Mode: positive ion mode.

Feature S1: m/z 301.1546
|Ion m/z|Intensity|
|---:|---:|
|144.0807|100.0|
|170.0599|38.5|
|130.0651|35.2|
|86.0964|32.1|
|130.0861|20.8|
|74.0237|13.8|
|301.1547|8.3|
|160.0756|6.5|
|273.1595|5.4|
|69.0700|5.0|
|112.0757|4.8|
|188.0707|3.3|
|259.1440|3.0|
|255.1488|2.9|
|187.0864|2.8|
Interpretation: Ion formula C17H21N2O3+; adduct and structure open. tR 203 s.
Annotated peaks: 69.0700 = C5H9+; 74.0237 = C2H4NO2+; 86.0964 = C5H12N+; 112.0757 = C6H10NO+; 130.0651 = C9H8N+; 130.0861 = C6H12NO2+; 144.0807 = C10H10N+; 160.0756 = C10H10NO+; 170.0599 = C11H8NO+; 273.1595 = C16H21N2O2+ (loss of CO); 301.1547 = C17H21N2O3+ (precursor)

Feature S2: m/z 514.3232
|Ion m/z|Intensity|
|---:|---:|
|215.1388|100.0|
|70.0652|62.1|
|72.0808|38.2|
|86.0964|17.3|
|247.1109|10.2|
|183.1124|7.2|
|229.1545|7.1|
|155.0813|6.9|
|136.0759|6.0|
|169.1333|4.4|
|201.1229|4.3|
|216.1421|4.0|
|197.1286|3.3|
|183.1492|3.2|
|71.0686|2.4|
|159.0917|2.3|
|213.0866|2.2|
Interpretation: Ion formula C24H44N5O7+; adduct and structure open. Likely class: Polypeptides. tR 199 s.
Annotated peaks: 70.0652 = C4H8N+; 72.0808 = C4H10N+; 86.0964 = C5H12N+; 136.0759 = C8H10NO+; 155.0813 = C7H11N2O2+; 169.1333 = C9H17N2O+; 183.1124 = C9H15N2O2+; 201.1229 = C9H17N2O3+; 215.1388 = C10H19N2O3+; 229.1545 = C11H21N2O3+; 247.1109 = C18H15O+

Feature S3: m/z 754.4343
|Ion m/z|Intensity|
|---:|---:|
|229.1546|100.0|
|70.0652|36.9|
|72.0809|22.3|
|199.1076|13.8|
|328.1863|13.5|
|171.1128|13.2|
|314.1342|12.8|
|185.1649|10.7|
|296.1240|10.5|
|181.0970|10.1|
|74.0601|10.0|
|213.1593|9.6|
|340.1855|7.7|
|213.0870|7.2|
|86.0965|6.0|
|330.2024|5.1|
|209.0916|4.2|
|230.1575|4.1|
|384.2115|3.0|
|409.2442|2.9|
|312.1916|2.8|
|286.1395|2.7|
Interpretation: Ion formula C35H60N7O11+; adduct and structure open. tR 205 s.
Annotated peaks: 70.0652 = C4H8N+; 72.0809 = C4H10N+; 74.0601 = C3H8NO+; 86.0965 = C5H12N+; 171.1128 = C8H15N2O2+; 181.0970 = C9H13N2O2+; 185.1649 = C10H21N2O+; 199.1076 = C9H15N2O3+; 209.0916 = C10H13N2O3+; 213.0870 = C9H13N2O4+; 213.1593 = C11H21N2O2+; 229.1546 = C11H21N2O3+; 296.1240 = C13H18N3O5+; 314.1342 = C13H20N3O6+; 328.1863 = C15H26N3O5+

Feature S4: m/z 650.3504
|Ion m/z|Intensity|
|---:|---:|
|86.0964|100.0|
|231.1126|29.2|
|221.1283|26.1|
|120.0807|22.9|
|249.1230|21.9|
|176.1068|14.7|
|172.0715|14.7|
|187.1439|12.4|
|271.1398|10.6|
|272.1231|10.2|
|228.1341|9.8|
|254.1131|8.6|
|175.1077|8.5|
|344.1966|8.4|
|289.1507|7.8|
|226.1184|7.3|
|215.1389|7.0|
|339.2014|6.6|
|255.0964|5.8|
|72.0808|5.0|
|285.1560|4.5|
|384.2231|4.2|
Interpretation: Ion C30H48N7O9+, likely [M+H]+ of C30H47N7O9; structure open. Likely class: Polypeptides. tR 203 s.
Annotated peaks: 72.0808 = C4H10N+; 86.0964 = C5H12N+; 120.0807 = C8H10N+; 172.0715 = C6H10N3O3+; 175.1077 = C7H15N2O3+; 176.1068 = C11H14NO+; 187.1439 = C9H19N2O2+; 215.1389 = C10H19N2O3+; 221.1283 = C12H17N2O2+; 226.1184 = C10H16N3O3+; 228.1341 = C10H18N3O3+; 231.1126 = C13H15N2O2+; 249.1230 = C13H17N2O3+; 254.1131 = C11H16N3O4+; 271.1398 = C11H19N4O4+; 272.1231 = C11H18N3O5+; 285.1560 = C12H21N4O4+; 289.1507 = C11H21N4O5+; 344.1966 = C19H26N3O3+
Ranked candidates for C30H47N7O9 [M+H]+: 0.10 CCC(C)C(NC(=O)C(NC(=O)C(N)Cc1ccccc1)C(C)O)C(=O)NC(CC(N)=O)C(=O)NCC(=O)NC(C(=O)O)C(C)C (in silico); 0.90 not listed

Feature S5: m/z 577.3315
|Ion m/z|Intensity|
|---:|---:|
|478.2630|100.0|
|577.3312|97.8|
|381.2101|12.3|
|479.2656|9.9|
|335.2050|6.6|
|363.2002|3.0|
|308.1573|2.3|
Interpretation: Ion C26H46N6NaO7+, likely [M+Na]+ of C26H46N6O7; structure open. tR 198 s.
Annotated peaks: 335.2050 = C15H28N4NaO3+; 478.2630 = C21H37N5NaO6+ (loss of C5H9NO); 577.3312 = C26H46N6NaO7+ (precursor)

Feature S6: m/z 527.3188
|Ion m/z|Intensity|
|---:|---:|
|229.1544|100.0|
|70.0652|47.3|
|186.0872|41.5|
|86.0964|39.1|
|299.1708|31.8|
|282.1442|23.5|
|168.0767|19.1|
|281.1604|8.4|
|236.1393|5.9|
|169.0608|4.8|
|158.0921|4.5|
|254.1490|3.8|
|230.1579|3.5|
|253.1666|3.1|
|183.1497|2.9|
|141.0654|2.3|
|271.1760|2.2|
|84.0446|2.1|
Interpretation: Ion C24H43N6O7+, likely [M+H]+ of C24H42N6O7; structure open. Likely class: Polypeptides. tR 203 s.
Annotated peaks: 70.0652 = C4H8N+; 86.0964 = C5H12N+; 158.0921 = C6H12N3O2+; 168.0767 = C7H10N3O2+; 169.0608 = C7H9N2O3+; 186.0872 = C7H12N3O3+; 229.1544 = C11H21N2O3+; 236.1393 = C12H18N3O2+; 281.1604 = C13H21N4O3+; 282.1442 = C13H20N3O4+; 299.1708 = C13H23N4O4+

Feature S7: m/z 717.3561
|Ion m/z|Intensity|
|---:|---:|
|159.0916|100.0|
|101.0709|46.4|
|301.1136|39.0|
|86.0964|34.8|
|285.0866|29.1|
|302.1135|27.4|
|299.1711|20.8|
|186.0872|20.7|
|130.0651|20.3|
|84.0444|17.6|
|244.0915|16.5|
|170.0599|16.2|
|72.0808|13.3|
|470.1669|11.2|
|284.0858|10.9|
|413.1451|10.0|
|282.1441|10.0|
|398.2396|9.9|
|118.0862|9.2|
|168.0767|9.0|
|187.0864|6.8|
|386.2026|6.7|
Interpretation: Ion C33H49N8O10+, likely [M+H]+ of C33H48N8O10; structure open. Likely class: Polypeptides. tR 203 s.
Annotated peaks: 72.0808 = C4H10N+; 84.0444 = C4H6NO+; 86.0964 = C5H12N+; 101.0709 = C4H9N2O+; 118.0862 = C5H12NO2+; 130.0651 = C9H8N+; 159.0916 = C10H11N2+; 168.0767 = C7H10N3O2+; 170.0599 = C11H8NO+; 186.0872 = C7H12N3O3+; 187.0864 = C11H11N2O+; 244.0915 = C7H12N6O4+•; 282.1441 = C13H20N3O4+; 285.0866 = C15H13N2O4+; 299.1711 = C13H23N4O4+; 302.1135 = C15H16N3O4+; 470.1669 = C22H24N5O7+
Ranked candidates for C33H48N8O10 [M+H]+: 0.12 CC(C)CC(NC(=O)CNC(=O)C(CCC(N)=O)NC(=O)C(CC(=O)O)NC(=O)C(N)Cc1c[nH]c2ccccc12)C(=O)NC(C(=O)O)C(C)C (in silico); 0.88 not listed

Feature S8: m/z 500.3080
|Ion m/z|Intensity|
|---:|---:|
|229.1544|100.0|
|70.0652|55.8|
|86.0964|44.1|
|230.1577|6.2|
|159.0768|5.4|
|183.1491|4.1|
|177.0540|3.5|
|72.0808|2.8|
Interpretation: Ion formula C23H42N5O7+; adduct and structure open. tR 206 s.
Annotated peaks: 70.0652 = C4H8N+; 86.0964 = C5H12N+; 159.0768 = C6H11N2O3+; 183.1491 = C10H19N2O+; 229.1544 = C11H21N2O3+

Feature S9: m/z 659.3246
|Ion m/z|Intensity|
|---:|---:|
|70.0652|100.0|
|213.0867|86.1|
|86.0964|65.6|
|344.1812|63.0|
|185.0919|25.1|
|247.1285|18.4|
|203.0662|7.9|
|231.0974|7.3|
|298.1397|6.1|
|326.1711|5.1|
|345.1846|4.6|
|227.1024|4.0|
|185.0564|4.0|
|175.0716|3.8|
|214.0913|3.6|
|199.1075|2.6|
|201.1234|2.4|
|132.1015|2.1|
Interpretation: Ion formula C28H47N6O12+; adduct and structure open. tR 202 s.
Annotated peaks: 70.0652 = C4H8N+; 86.0964 = C5H12N+; 185.0919 = C8H13N2O3+; 203.0662 = C7H11N2O5+; 213.0867 = C9H13N2O4+; 227.1024 = C10H15N2O4+; 231.0974 = C9H15N2O5+; 247.1285 = C10H19N2O5+; 298.1397 = C13H20N3O5+; 326.1711 = C15H24N3O5+; 344.1812 = C15H26N3O6+

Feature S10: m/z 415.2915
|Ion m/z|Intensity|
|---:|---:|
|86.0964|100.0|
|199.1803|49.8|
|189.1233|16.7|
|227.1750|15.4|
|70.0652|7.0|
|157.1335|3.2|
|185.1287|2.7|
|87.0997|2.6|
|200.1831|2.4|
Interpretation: Ion C20H39N4O5+, likely [M+H]+ of C20H38N4O5; structure open. tR 202 s.
Annotated peaks: 70.0652 = C4H8N+; 86.0964 = C5H12N+; 189.1233 = C8H17N2O3+; 199.1803 = C11H23N2O+; 227.1750 = C12H23N2O2+

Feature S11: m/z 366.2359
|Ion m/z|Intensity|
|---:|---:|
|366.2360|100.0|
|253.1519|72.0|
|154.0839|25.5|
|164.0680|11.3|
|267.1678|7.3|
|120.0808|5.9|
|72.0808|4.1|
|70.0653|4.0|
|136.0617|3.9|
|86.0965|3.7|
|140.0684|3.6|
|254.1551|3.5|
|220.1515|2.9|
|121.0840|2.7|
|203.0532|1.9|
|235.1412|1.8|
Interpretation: Ion C17H33N3NaO4+, likely [M+Na]+ of C17H33N3O4; structure open. tR 201 s.
Annotated peaks: 70.0653 = C4H8N+; 72.0808 = C4H10N+; 86.0965 = C5H12N+; 120.0808 = C8H10N+; 140.0684 = C5H11NNaO2+; 154.0839 = C6H13NNaO2+; 164.0680 = C7H11NNaO2+; 253.1519 = C11H22N2NaO3+; 267.1678 = C12H24N2NaO3+ (loss of C5H9NO); 366.2360 = C17H33N3NaO4+ (precursor)

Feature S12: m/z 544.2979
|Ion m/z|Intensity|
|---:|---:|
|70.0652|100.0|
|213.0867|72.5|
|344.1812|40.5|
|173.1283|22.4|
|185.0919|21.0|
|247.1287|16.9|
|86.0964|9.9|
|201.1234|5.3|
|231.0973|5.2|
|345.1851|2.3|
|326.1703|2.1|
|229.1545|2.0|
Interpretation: Ion C24H42N5O9+, likely [M+H]+ of C24H41N5O9; structure open. tR 202 s.
Annotated peaks: 70.0652 = C4H8N+; 86.0964 = C5H12N+; 173.1283 = C8H17N2O2+; 185.0919 = C8H13N2O3+; 201.1234 = C9H17N2O3+; 213.0867 = C9H13N2O4+; 231.0973 = C9H15N2O5+; 247.1287 = C10H19N2O5+; 344.1812 = C15H26N3O6+

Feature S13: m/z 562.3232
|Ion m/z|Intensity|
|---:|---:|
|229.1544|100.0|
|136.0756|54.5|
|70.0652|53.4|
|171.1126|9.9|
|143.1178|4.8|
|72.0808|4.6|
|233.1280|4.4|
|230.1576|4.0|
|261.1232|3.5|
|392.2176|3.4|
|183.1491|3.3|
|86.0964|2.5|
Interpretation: Ion C28H44N5O7+, likely [M+H]+ of C28H43N5O7; structure open. Likely class: Polypeptides. tR 201 s.
Annotated peaks: 70.0652 = C4H8N+; 72.0808 = C4H10N+; 136.0756 = C8H10NO+; 143.1178 = C7H15N2O+; 171.1126 = C8H15N2O2+; 229.1544 = C11H21N2O3+; 233.1280 = C13H17N2O2+

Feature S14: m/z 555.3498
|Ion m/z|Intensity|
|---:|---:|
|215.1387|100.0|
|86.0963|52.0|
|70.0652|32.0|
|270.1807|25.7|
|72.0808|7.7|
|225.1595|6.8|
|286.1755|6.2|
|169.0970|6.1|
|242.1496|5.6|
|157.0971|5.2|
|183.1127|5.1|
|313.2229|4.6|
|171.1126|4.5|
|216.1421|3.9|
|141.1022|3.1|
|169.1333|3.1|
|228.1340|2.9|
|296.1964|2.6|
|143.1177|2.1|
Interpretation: Ion C26H47N6O7+, likely [M+H]+ of C26H46N6O7; structure open. tR 198 s.
Annotated peaks: 70.0652 = C4H8N+; 72.0808 = C4H10N+; 86.0963 = C5H12N+; 157.0971 = C7H13N2O2+; 169.0970 = C8H13N2O2+; 171.1126 = C8H15N2O2+; 183.1127 = C9H15N2O2+; 215.1387 = C10H19N2O3+; 225.1595 = C12H21N2O2+; 242.1496 = C11H20N3O3+; 270.1807 = C13H24N3O3+; 286.1755 = C13H24N3O4+; 313.2229 = C15H29N4O3+

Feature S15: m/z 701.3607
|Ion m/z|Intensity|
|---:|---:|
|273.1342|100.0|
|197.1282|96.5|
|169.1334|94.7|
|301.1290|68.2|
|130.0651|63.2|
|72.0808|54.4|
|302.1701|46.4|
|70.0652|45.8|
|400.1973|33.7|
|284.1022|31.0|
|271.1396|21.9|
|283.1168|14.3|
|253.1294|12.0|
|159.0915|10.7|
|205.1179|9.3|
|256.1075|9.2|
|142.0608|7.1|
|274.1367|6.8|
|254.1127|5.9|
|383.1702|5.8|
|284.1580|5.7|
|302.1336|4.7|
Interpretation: Ion C33H49N8O9+, likely [M+H]+ of C33H48N8O9; structure open. tR 198 s.
Annotated peaks: 70.0652 = C4H8N+; 72.0808 = C4H10N+; 130.0651 = C9H8N+; 142.0608 = C5H8N3O2+; 159.0915 = C10H11N2+; 169.1334 = C9H17N2O+; 197.1282 = C10H17N2O2+; 205.1179 = C8H17N2O4+; 253.1294 = C11H17N4O3+; 254.1127 = C11H16N3O4+; 256.1075 = C14H14N3O2+; 271.1396 = C11H19N4O4+; 273.1342 = C14H17N4O2+; 283.1168 = C14H19O6+; 284.1022 = C15H14N3O3+; 302.1701 = C13H24N3O5+
Ranked candidates for C33H48N8O9 [M+H]+: 0.13 CC(C)C(NC(=O)C1CCCN1C(=O)C(NC(=O)C(Cc1c[nH]c2ccccc12)NC(=O)C(N)CC(N)=O)C(C)C)C(=O)NC(CO)C(=O)O (in silico); 0.87 not listed

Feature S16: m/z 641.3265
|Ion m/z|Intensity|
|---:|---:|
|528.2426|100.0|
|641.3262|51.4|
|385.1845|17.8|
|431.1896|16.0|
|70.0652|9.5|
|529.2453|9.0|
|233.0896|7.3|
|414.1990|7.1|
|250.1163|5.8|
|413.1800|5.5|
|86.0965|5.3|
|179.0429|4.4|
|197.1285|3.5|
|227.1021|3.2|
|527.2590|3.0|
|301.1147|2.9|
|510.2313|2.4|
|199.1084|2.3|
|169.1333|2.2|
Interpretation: Ion C30H46N6NaO8+, likely [M+Na]+ of C30H46N6O8; structure open. tR 198 s.
Annotated peaks: 70.0652 = C4H8N+; 86.0965 = C5H12N+; 179.0429 = C6H8N2NaO3+; 233.0896 = C10H14N2NaO3+; 250.1163 = C10H17N3NaO3+; 413.1800 = C19H26N4NaO5+; 528.2426 = C24H35N5NaO7+; 641.3262 = C30H46N6NaO8+ (precursor)

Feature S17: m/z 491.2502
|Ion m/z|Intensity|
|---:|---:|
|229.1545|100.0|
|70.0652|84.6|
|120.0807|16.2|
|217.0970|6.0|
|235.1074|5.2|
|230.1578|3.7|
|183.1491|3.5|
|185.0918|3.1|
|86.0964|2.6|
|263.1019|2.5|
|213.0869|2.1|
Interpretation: Ion formula C24H35N4O7+; adduct and structure open. tR 206 s.
Annotated peaks: 70.0652 = C4H8N+; 120.0807 = C8H10N+; 217.0970 = C12H13N2O2+; 229.1545 = C11H21N2O3+; 235.1074 = C12H15N2O3+

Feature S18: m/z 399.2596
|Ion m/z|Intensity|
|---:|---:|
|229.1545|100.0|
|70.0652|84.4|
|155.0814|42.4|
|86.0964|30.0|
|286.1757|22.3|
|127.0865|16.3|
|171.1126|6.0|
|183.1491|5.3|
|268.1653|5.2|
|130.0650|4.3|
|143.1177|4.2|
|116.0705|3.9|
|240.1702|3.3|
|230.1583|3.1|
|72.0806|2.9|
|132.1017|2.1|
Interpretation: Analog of diprotin A (CCC(C)C(N)C(=O)N1CCCC1C(=O)NC(C(=O)O)C(C)CC); mass difference +57.0215, +C2H3NO. (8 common, 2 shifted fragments) Ion C19H35N4O5+, neutral C19H34N4O5. Treat the relationship as a lead only. tR 200 s.
Annotated peaks: 70.0652 = C4H8N+; 72.0806 = C4H10N+; 86.0964 = C5H12N+; 116.0705 = C5H10NO2+; 127.0865 = C6H11N2O+; 132.1017 = C6H14NO2+; 143.1177 = C7H15N2O+; 155.0814 = C7H11N2O2+; 183.1491 = C10H19N2O+; 229.1545 = C11H21N2O3+; 240.1702 = C12H22N3O2+; 268.1653 = C13H22N3O3+; 286.1757 = C13H24N3O4+

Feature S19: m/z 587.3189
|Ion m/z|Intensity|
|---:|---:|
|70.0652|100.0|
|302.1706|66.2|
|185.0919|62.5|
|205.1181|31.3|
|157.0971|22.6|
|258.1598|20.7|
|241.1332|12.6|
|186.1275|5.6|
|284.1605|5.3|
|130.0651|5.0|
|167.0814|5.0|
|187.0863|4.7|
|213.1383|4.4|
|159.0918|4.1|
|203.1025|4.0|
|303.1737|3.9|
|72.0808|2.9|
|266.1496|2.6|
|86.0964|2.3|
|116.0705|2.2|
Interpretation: Ion formula C29H43N6O7+; adduct and structure open. Likely class: Polypeptides. tR 206 s.
Annotated peaks: 70.0652 = C4H8N+; 130.0651 = C9H8N+; 157.0971 = C7H13N2O2+; 159.0918 = C10H11N2+; 167.0814 = C8H11N2O2+; 185.0919 = C8H13N2O3+; 186.1275 = C13H16N+; 187.0863 = C11H11N2O+; 203.1025 = C8H15N2O4+; 205.1181 = C8H17N2O4+; 213.1383 = C14H17N2+; 241.1332 = C15H17N2O+; 258.1598 = C15H20N3O+; 284.1605 = C13H22N3O4+; 302.1706 = C13H24N3O5+

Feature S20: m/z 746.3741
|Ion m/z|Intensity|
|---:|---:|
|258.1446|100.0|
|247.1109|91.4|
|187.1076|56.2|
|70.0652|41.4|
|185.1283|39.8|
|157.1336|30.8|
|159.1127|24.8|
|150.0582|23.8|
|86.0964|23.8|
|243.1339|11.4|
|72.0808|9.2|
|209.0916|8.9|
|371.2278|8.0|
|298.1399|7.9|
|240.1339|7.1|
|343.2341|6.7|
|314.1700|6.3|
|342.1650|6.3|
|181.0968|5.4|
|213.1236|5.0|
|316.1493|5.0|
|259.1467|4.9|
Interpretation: Ion formula C32H56N7O11S+; adduct and structure open. tR 199 s.
Annotated peaks: 70.0652 = C4H8N+; 72.0808 = C4H10N+; 86.0964 = C5H12N+; 150.0582 = C5H12NO2S+; 157.1336 = C8H17N2O+; 159.1127 = C7H15N2O2+; 181.0968 = C9H13N2O2+; 185.1283 = C9H17N2O2+; 187.1076 = C8H15N2O3+; 209.0916 = C10H13N2O3+; 213.1236 = C10H17N2O3+; 240.1339 = C11H18N3O3+; 243.1339 = C11H19N2O4+; 258.1446 = C11H20N3O4+; 316.1493 = C13H22N3O6+; 342.1650 = C15H24N3O6+; 343.2341 = C16H31N4O4+

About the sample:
Source given for the study: Mammalia
Acquired on: Q Exactive
Method: LC-MS/MS, Q Exactive, DDA
Extract: 50% methanol
Material: in vitro digested food
Project: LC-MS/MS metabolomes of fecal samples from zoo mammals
Keywords: Feces
